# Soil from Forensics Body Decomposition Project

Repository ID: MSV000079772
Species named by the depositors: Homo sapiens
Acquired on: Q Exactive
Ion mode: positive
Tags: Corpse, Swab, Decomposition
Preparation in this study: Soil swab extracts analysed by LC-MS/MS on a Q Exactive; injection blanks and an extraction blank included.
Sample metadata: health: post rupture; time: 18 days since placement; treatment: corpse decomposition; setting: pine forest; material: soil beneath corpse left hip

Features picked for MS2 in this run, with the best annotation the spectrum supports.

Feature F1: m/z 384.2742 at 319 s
81.070 / 82 <C6H9+>; 84.045 / 394 <C4H6NO+>;
95.086 / 92 <C7H11+>; 102.055 / 246 <C4H8NO2+>;
121.101 / 75; 129.066 / 147;
130.050 / 999 <C5H8NO3+>; 147.076 / 116;
148.004 / 97; 148.060 / 743 <C5H10NO4+>
What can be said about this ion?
[M+H]+ of FA 16:1 amide of glutamic acid, C21H37NO5; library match, given at the level the spectrum supports.

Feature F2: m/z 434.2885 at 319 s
81.070 / 285 <C6H9+>; 84.045 / 516 <C4H6NO+>;
95.086 / 309 <C7H11+>; 102.055 / 374 <C4H8NO2+>;
119.086 / 271 <C9H11+>; 130.050 / 759 <C5H8NO3+>;
133.101 / 247; 148.060 / 999 <C5H10NO4+>;
200.237 / 460 <C13H30N+>; 287.236 / 220 <C20H31O+ (C5H9NO4 lost)>
Annotation?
[M+H]+ of FA 20:4 amide of glutamic acid, C25H39NO5; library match, given at the level the spectrum supports. The chain is known only by its carbons and double bonds.

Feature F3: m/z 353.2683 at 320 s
81.070 / 590 <C6H9+>; 93.070 / 447 <C7H9+>;
95.086 / 553 <C7H11+>; 107.086 / 383 <C8H11+>;
109.101 / 314 <C8H13+>; 121.101 / 477;
135.117 / 453; 179.143 / 999 <C12H19O+ (C9H18O3 lost)>;
277.216 / 470 <C18H29O2+ (C3H8O2 lost)>; 335.257 / 569 <C21H35O3+ (H2O lost)>
What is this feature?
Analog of FA 18:3;O; mass difference +58.0419, +C3H6O. Ion C21H37O4+, neutral C21H36O4. The formula is firmer than the structure.

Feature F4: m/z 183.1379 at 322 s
81.034 / 40 <C5H5O+ (C6H14O lost)>; 81.070 / 128 <C6H9+ (C5H10O2 lost)>;
93.070 / 30 <C7H9+ (C4H10O2 lost)>; 95.086 / 98 <C7H11+ (C4H8O2 lost)>;
97.102 / 38 <C7H13+ (C4H6O2 lost)>; 99.044 / 112 <C5H7O2+ (C6H12 lost)>;
105.034 / 40; 113.060 / 225 <C6H9O2+ (C5H10 lost)>;
127.075 / 90 <C7H11O2+ (C4H8 lost)>; 183.138 / 999 <C11H19O2+ precursor>
Annotation?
Ion formula C11H19O2+; adduct and structure open. Possibly formed in the source.

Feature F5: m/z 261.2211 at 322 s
81.070 / 468 <C6H9+ (C12H20O lost)>; 93.070 / 256 <C7H9+ (C11H20O lost)>;
95.086 / 484 <C7H11+ (C11H18O lost)>; 107.086 / 232 <C8H11+ (C10H18O lost)>;
109.101 / 318 <C8H13+ (C10H16O lost)>; 121.101 / 338;
135.117 / 252; 243.211 / 437 <C18H27+ (H2O lost)>;
245.226 / 308; 261.221 / 999 <C18H29O+ precursor>
Annotation?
Ion formula C18H29O+; adduct and structure open. Class: Fatty Acyls.

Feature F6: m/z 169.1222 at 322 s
81.070 / 263 <C6H9+ (C4H8O2 lost)>; 83.086 / 95 <C6H11+ (C4H6O2 lost)>;
95.086 / 77 <C7H11+ (C3H6O2 lost)>; 97.102 / 86 <C7H13+ (C3H4O2 lost)>;
99.044 / 147 <C5H7O2+ (C5H10 lost)>; 107.086 / 54 <C8H11+ (C2H6O2 lost)>;
109.101 / 58 <C8H13+ (C2H4O2 lost)>; 113.060 / 244 <C6H9O2+ (C4H8 lost)>;
127.075 / 81 <C7H11O2+ (C3H6 lost)>; 169.122 / 999 <C10H17O2+ precursor>
Identity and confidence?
Ion formula C10H17O2+; adduct and structure open.

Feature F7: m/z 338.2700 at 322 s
81.070 / 977 <C6H9+>; 86.061 / 472 <C4H8NO+>;
95.086 / 999 <C7H11+>; 109.101 / 627 <C8H13+>;
121.101 / 396; 123.117 / 363 <C9H15+>;
245.226 / 518 <C18H29+ (C2H7NO3 lost)>; 263.237 / 415 <C18H31O+ (C2H5NO2 lost)>;
296.258 / 523 <C18H34NO2+ (C2H2O lost)>; 338.269 / 948 <C20H36NO3+ precursor>
What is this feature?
Ion formula C20H36NO3+; adduct and structure open.

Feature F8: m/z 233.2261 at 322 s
79.055 / 217 <C6H7+ (C11H22 lost)>; 81.070 / 516 <C6H9+ (C11H20 lost)>;
93.070 / 361 <C7H9+ (C10H20 lost)>; 95.086 / 531 <C7H11+ (C10H18 lost)>;
107.086 / 305 <C8H11+ (C9H18 lost)>; 109.101 / 223 <C8H13+ (C9H16 lost)>;
121.101 / 999; 135.117 / 778;
149.132 / 287 <C11H17+ (C6H12 lost)>; 233.226 / 957 <C17H29+ precursor>
Annotation?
Ion formula C17H29+; adduct and structure open.

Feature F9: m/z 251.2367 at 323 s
81.070 / 450 <C6H9+ (C11H22O lost)>; 83.086 / 230 <C6H11+ (C11H20O lost)>;
93.070 / 140 <C7H9+ (C10H22O lost)>; 95.086 / 690 <C7H11+ (C10H20O lost)>;
109.102 / 353 <C8H13+ (C9H18O lost)>; 121.101 / 176;
135.117 / 141; 153.127 / 272 <C10H17O+ (C7H14 lost)>;
169.159 / 703 <C11H21O+ (C6H10 lost)>; 251.237 / 999 <C17H31O+ precursor>
Which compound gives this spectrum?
Ion formula C17H31O+; adduct and structure open.

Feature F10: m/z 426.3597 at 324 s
81.070 / 56 <C6H9+>; 83.086 / 42 <C6H11+>;
85.029 / 999 <C4H5O2+>; 86.032 / 51;
95.086 / 74 <C7H11+>; 109.101 / 47 <C8H13+>;
130.050 / 70 <C5H8NO3+>; 148.060 / 87 <C5H10NO4+>;
164.055 / 69; 426.358 / 467 <C25H48NO4+ precursor>
What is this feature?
acylcarnitine; CAR 18:1; C25H47NO4; [M+H]+.

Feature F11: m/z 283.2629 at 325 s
81.070 / 799 <C6H9+>; 83.086 / 999 <C6H11+>;
85.102 / 648 <C6H13+ (C12H22O2 lost)>; 95.086 / 856 <C7H11+ (C11H24O2 lost)>;
97.102 / 954 <C7H13+ (C11H22O2 lost)>; 107.086 / 544 <C8H11+ (C10H24O2 lost)>;
121.101 / 721; 135.117 / 814;
149.132 / 660 <C11H17+ (C7H18O2 lost)>; 247.242 / 702 <C18H31+ (2 H2O lost)>
Best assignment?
Ion formula C18H35O2+; adduct and structure open.

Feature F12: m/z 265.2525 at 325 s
81.070 / 411 <C6H9+ (C12H24O lost)>; 83.086 / 413 <C6H11+ (C12H22O lost)>;
95.086 / 533 <C7H11+ (C11H22O lost)>; 97.102 / 405 <C7H13+ (C11H20O lost)>;
109.101 / 328 <C8H13+ (C10H20O lost)>; 121.101 / 343;
135.117 / 344; 149.132 / 255 <C11H17+ (C7H16O lost)>;
247.242 / 498 <C18H31+ (H2O lost)>; 265.252 / 999 <C18H33O+ precursor>
Best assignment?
Ion formula C18H33O+; adduct and structure open.

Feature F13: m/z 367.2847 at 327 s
81.071 / 938 <C6H9+>; 86.061 / 473;
93.070 / 330 <C7H9+>; 95.086 / 999 <C7H11+>;
109.102 / 685 <C8H13+>; 121.101 / 390;
123.117 / 320 <C9H15+>; 135.117 / 306;
219.117 / 320; 263.237 / 421 <C18H31O+ (C4H8O3 lost)>
Identity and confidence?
Ion formula C22H39O4+; adduct and structure open.

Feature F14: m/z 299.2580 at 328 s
81.070 / 948 <C6H9+>; 83.086 / 707 <C6H11+>;
95.086 / 656 <C7H11+>; 97.102 / 779 <C7H13+>;
109.102 / 488 <C8H13+ (C10H22O3 lost)>; 111.117 / 395 <C8H15+ (C10H20O3 lost)>;
123.117 / 549 <C9H15+ (C9H20O3 lost)>; 141.127 / 999 <C9H17O+ (C9H18O2 lost)>;
245.226 / 426 <C18H29+ (3 H2O lost)>; 299.258 / 463 <C18H35O3+ precursor>
Which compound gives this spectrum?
Ion formula C18H35O3+; adduct and structure open.

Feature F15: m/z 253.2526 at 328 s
81.070 / 887 <C6H9+ (C11H24O lost)>; 83.086 / 999 <C6H11+ (C11H22O lost)>;
95.086 / 727 <C7H11+ (C10H22O lost)>; 97.102 / 821 <C7H13+ (C10H20O lost)>;
109.102 / 595 <C8H13+ (C9H20O lost)>; 123.117 / 510 <C9H15+ (C8H18O lost)>;
135.117 / 428; 141.127 / 512 <C9H17O+ (C8H16 lost)>;
219.211 / 705 <C16H27+ (CH6O lost)>; 237.221 / 546 <C16H29O+ (CH4 lost)>
Best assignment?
Ion formula C17H33O+; adduct and structure open.

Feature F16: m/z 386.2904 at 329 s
81.070 / 90 <C6H9+>; 83.086 / 59 <C6H11+>;
84.045 / 408 <C4H6NO+>; 95.086 / 116 <C7H11+>;
102.055 / 305 <C4H8NO2+>; 109.101 / 78 <C8H13+>;
130.050 / 944 <C5H8NO3+>; 131.053 / 60;
148.060 / 999 <C5H10NO4+>; 149.064 / 62
What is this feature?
C21H39NO5, [M+H]+, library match (level 2). SMILES CCCCCCCCCCCCCCCC(=O)NC(CCC(=O)O)C(=O)O Chain, branch and double-bond positions are not determined.

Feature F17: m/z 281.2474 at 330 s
81.070 / 999 <C6H9+>; 83.086 / 781 <C6H11+ (C12H22O2 lost)>;
95.086 / 956 <C7H11+ (C11H22O2 lost)>; 97.102 / 793 <C7H13+ (C11H20O2 lost)>;
107.086 / 290 <C8H11+ (C10H22O2 lost)>; 109.101 / 579 <C8H13+ (C10H20O2 lost)>;
111.117 / 335 <C8H15+ (C10H18O2 lost)>; 123.117 / 372 <C9H15+ (C9H18O2 lost)>;
133.101 / 339; 245.226 / 399 <C18H29+ (2 H2O lost)>
What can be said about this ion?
Ion formula C18H33O2+; adduct and structure open.

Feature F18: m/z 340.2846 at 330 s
81.070 / 73 <C6H9+>; 83.086 / 102 <C6H11+>;
95.086 / 82 <C7H11+>; 97.102 / 92 <C7H13+>;
142.159 / 101 <C9H20N+ (C11H18O3 lost)>; 263.237 / 84 <C18H31O+ (C2H7NO2 lost)>;
280.263 / 268 <C18H34NO+ (C2H4O2 lost)>; 298.274 / 614 <C18H36NO2+ (C2H2O lost)>;
299.277 / 153; 340.284 / 999 <C20H38NO3+ precursor>
Annotation?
Likely formula C20H37NO3 ([M+H]+, ion C20H38NO3+). Class: Fatty Acyls.

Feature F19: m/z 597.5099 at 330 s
81.070 / 837 <C6H9+>; 83.086 / 883 <C6H11+>;
95.086 / 832 <C7H11+>; 97.102 / 999 <C7H13+>;
109.101 / 615 <C8H13+>; 111.117 / 515 <C8H15+>;
245.226 / 754 <C18H29+>; 263.237 / 805 <C18H31O+>;
281.247 / 979 <C18H33O2+>; 299.258 / 878 <C18H35O3+>
Which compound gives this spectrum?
Ion formula C36H69O6+; adduct and structure open. Class: Fatty Acyls.

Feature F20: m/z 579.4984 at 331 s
81.070 / 936 <C6H9+>; 83.086 / 977 <C6H11+>;
95.086 / 972 <C7H11+>; 97.102 / 999 <C7H13+>;
109.102 / 700 <C8H13+>; 111.117 / 445 <C8H15+>;
121.101 / 388; 133.101 / 420;
245.226 / 428 <C18H29+>; 263.237 / 472 <C18H31O+>
Which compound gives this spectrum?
Ion formula C36H67O5+; adduct and structure open. Another ion of the same compound would help confirm this.
